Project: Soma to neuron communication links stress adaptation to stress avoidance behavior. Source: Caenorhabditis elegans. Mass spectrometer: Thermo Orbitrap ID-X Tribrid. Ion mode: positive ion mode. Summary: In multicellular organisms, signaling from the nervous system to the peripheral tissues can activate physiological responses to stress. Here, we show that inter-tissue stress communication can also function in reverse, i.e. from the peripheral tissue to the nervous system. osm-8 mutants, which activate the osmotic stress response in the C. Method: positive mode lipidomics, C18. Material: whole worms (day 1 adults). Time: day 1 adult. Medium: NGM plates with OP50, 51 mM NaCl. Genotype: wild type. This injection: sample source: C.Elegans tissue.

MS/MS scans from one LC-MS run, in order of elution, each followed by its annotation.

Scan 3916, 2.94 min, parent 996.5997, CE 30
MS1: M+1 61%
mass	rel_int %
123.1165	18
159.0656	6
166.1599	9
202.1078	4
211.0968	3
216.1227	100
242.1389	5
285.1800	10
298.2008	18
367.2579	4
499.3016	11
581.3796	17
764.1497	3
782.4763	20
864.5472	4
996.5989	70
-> Unassigned.

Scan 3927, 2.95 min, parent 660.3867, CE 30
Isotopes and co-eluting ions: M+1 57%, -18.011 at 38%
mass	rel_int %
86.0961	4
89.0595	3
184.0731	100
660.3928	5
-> Composition C33H59NO10P+; not identified further. Estimated probability 0.97.
Annotated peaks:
- m/z 86.0961 C5H12N+
- m/z 184.0731 C5H15NO4P+
- m/z 660.3928 C33H59NO10P+ (precursor)

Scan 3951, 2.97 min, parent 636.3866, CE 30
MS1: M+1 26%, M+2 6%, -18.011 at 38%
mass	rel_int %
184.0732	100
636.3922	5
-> Composition C31H59NO10P+; not identified further. Class: Glycerophospholipids. Estimated probability 0.95.
Annotated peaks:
- m/z 184.0732 C5H15NO4P+
- m/z 636.3922 C31H59NO10P+ (precursor)

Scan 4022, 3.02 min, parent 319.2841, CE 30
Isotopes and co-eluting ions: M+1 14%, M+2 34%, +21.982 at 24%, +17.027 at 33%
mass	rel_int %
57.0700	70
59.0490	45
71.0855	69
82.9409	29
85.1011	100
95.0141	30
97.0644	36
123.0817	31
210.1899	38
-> Composition C18H39O4+; not identified further. Estimated probability 0.92.
Annotated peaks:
- m/z 57.0700 C4H9+
- m/z 59.0490 C3H7O+
- m/z 71.0855 C5H11+
- m/z 85.1011 C6H13+
- m/z 97.0644 C6H9O+

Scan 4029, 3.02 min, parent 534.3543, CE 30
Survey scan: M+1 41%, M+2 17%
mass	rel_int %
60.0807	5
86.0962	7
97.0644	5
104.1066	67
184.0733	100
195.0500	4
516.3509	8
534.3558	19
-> Lipid: LPC 19:2 (C27H52NO7P, [M+H]+).
Annotated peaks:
- m/z 60.0807 C3H10N+
- m/z 86.0962 C5H12N+
- m/z 97.0644 C6H9O+
- m/z 104.1066 C5H14NO+
- m/z 184.0733 C5H15NO4P+
- m/z 534.3558 C27H53NO7P+ (precursor)

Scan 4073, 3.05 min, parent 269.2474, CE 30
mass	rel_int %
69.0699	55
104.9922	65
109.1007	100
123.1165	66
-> Composition C17H33O2+; not identified further. Estimated probability 0.97.
Candidates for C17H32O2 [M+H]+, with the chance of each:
- CC1CC(CC2CC(C)C(O)C(C)C2)CC(C)C1O (0.18)
- 12Z-Pentadecenyl acetate, CCC=CCCCCCCCCCCCOC(C)=O (0.14)
- CCOCOC1CCCC2C1C(C)(C)C(C)C2(C)C (0.07)
- 2,6-dimethyl-9,9-di(propan-2-yloxy)nona-2,6-diene, CC(C)=CCCC(C)=CCC(OC(C)C)OC(C)C (0.06)
- other (0.55)
Annotated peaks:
- m/z 69.0699 C5H9+
- m/z 109.1007 C8H13+ (C9H20O2 lost)
- m/z 123.1165 C9H15+ (C8H18O2 lost)

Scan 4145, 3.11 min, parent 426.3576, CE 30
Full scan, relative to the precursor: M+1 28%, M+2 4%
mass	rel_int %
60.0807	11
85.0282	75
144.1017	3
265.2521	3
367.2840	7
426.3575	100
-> Composition C25H48NO4+; not identified further. Estimated probability 1.00.
Annotated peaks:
- m/z 60.0807 C3H10N+
- m/z 85.0282 C4H5O2+
- m/z 144.1017 C7H14NO2+
- m/z 265.2521 C18H33O+ (C7H15NO3 lost)
- m/z 367.2840 C22H39O4+ (C3H9N lost)
- m/z 426.3575 C25H48NO4+ (precursor)

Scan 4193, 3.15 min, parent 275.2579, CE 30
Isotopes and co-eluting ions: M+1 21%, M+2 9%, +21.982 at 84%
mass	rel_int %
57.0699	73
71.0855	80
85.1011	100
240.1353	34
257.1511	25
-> Composition C16H35O3+; not identified further. Estimated probability 0.99.
Annotated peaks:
- m/z 57.0699 C4H9+
- m/z 71.0855 C5H11+
- m/z 85.1011 C6H13+ (C10H22O3 lost)

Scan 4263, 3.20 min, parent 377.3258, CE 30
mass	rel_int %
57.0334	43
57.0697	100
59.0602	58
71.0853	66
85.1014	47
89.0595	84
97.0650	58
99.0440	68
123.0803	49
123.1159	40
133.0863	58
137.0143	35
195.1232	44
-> C21H45O5+; most likely C21H44O5 as [M+H]+. No structure assigned. Class: Organooxygen compounds. Estimated probability 0.94.
Candidates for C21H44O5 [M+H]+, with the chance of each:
- 2-[2-[2-(2-tridecoxyethoxy)ethoxy]ethoxy]ethanol, CCCCCCCCCCCCCOCCOCCOCCOCCO (0.48)
- other (0.52)
Annotated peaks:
- m/z 57.0334 C3H5O+
- m/z 57.0697 C4H9+
- m/z 71.0853 C5H11+
- m/z 85.1014 C6H13+
- m/z 97.0650 C6H9O+
- m/z 99.0440 C5H7O2+
- m/z 123.0803 C8H11O+
- m/z 123.1159 C9H15+
- m/z 195.1232 C8H19O5+ (C13H26 lost)

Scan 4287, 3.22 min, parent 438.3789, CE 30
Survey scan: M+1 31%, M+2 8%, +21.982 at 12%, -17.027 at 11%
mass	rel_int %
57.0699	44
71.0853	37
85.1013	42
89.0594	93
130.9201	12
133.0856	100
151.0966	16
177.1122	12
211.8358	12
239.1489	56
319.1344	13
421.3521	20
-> C23H52NO6+; most likely C23H48O6 as [M+NH4]+. No structure assigned. Estimated probability 0.98.
Candidates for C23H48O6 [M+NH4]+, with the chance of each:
- 2-[2-[2-[2-(2-tridecoxyethoxy)ethoxy]ethoxy]ethoxy]ethanol, CCCCCCCCCCCCCOCCOCCOCCOCCOCCO (0.30)
- other (0.70)
Annotated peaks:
- m/z 57.0699 C4H9+
- m/z 71.0853 C5H11+
- m/z 85.1013 C6H13+
- m/z 151.0966 C6H15O4+
- m/z 239.1489 C10H23O6+ (C13H29N lost)
- m/z 421.3521 C23H49O6+ (NH3 lost)

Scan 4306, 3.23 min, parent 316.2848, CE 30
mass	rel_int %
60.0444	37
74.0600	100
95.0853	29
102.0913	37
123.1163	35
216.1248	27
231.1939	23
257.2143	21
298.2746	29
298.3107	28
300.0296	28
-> Composition C18H38NO3+; not identified further. Estimated probability 0.91.
Annotated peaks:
- m/z 60.0444 C2H6NO+
- m/z 74.0600 C3H8NO+
- m/z 95.0853 C7H11+
- m/z 102.0913 C5H12NO+
- m/z 123.1163 C9H15+ (C9H23NO3 lost)

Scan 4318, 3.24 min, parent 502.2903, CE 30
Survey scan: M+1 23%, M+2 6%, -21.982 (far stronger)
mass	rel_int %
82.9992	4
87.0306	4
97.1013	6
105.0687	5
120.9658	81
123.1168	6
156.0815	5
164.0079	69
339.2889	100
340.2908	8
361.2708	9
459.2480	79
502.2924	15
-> C23H46NNaO7P+; most likely C23H46NO7P as [M+Na]+. No structure assigned. Estimated probability 0.98.
Annotated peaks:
- m/z 97.1013 C7H13+
- m/z 123.1168 C9H15+
- m/z 156.0815 C11H10N+
- m/z 164.0079 C2H8NNaO4P+
- m/z 339.2889 C21H39O3+ (C2H7NNaO4P lost)
- m/z 361.2708 C21H38NaO3+ (C2H8NO4P lost)
- m/z 459.2480 C21H41NaO7P+ (C2H5N lost)
- m/z 502.2924 C23H46NNaO7P+ (precursor)

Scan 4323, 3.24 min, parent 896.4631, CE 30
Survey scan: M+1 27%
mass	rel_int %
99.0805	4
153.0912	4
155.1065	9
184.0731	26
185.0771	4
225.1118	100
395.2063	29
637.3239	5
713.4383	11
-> No confident match or formula.

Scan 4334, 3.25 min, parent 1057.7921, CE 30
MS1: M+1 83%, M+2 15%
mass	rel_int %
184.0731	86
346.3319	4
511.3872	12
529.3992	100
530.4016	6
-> Unknown.

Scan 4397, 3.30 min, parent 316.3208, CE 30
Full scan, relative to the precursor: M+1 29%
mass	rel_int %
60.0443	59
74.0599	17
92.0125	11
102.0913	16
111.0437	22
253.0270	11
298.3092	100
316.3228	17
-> Composition C19H42NO2+; not identified further. Estimated probability 0.99.
Annotated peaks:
- m/z 60.0443 C2H6NO+
- m/z 74.0599 C3H8NO+
- m/z 102.0913 C5H12NO+
- m/z 298.3092 C19H40NO+ (H2O lost)
- m/z 316.3228 C19H42NO2+ (precursor)

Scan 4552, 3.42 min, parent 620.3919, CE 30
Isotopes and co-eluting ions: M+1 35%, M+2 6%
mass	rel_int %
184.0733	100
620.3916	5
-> Composition C31H59NO9P+; not identified further. Estimated probability 0.97.
Annotated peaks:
- m/z 184.0733 C5H15NO4P+
- m/z 620.3916 C31H59NO9P+ (precursor)

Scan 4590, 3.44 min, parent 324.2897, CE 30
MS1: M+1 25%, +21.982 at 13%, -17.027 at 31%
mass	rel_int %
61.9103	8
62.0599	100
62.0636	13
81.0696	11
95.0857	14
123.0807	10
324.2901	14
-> [M+H]+ of NAE 18:2, C20H37NO2 (rule-based lipid annotation).
Annotated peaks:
- m/z 62.0599 C2H8NO+
- m/z 81.0696 C6H9+
- m/z 95.0857 C7H11+
- m/z 123.0807 C8H11O+
- m/z 324.2901 C20H38NO2+ (precursor)

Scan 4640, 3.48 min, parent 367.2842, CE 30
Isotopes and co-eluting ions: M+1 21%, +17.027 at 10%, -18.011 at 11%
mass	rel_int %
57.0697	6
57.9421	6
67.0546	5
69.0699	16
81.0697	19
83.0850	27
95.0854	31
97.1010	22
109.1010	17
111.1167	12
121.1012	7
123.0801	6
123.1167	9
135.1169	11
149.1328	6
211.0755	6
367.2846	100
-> Composition C22H39O4+; not identified further. Estimated probability 1.00.
Annotated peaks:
- m/z 57.0697 C4H9+
- m/z 67.0546 C5H7+
- m/z 69.0699 C5H9+
- m/z 81.0697 C6H9+
- m/z 83.0850 C6H11+
- m/z 95.0854 C7H11+
- m/z 97.1010 C7H13+
- m/z 109.1010 C8H13+
- m/z 111.1167 C8H15+
- m/z 121.1012 C9H13+
- m/z 123.0801 C8H11O+
- m/z 123.1167 C9H15+
- m/z 135.1169 C10H15+
- m/z 149.1328 C11H17+
- m/z 367.2846 C22H39O4+ (precursor)

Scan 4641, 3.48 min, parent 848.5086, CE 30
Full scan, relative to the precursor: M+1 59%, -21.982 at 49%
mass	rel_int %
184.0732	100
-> Unknown.

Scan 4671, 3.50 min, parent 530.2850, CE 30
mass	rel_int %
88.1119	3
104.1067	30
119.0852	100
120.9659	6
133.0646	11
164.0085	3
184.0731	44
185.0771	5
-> [M+Na]+ of PE 19:1, C24H46NO8P. Another ion of the same compound would help confirm this. Estimated probability 0.91.
Annotated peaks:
- m/z 104.1067 C5H14NO+
- m/z 119.0852 C9H11+
- m/z 133.0646 C9H9O+

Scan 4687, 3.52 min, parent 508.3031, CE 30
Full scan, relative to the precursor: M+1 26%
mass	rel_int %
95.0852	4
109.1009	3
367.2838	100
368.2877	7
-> Composition C24H47NO8P+; not identified further. Estimated probability 1.00.
Annotated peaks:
- m/z 95.0852 C7H11+
- m/z 367.2838 C22H39O4+ (C2H8NO4P lost)

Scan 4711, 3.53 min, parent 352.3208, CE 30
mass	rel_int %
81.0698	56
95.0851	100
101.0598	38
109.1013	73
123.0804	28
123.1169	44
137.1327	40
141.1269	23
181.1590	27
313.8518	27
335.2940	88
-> Composition C22H42NO2+; not identified further. Estimated probability 1.00.
Annotated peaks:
- m/z 81.0698 C6H9+
- m/z 95.0851 C7H11+
- m/z 101.0598 C5H9O2+
- m/z 109.1013 C8H13+
- m/z 123.0804 C8H11O+
- m/z 123.1169 C9H15+
- m/z 137.1327 C10H17+
- m/z 141.1269 C9H17O+
- m/z 181.1590 C12H21O+ (C10H21NO lost)
- m/z 335.2940 C22H39O2+ (NH3 lost)
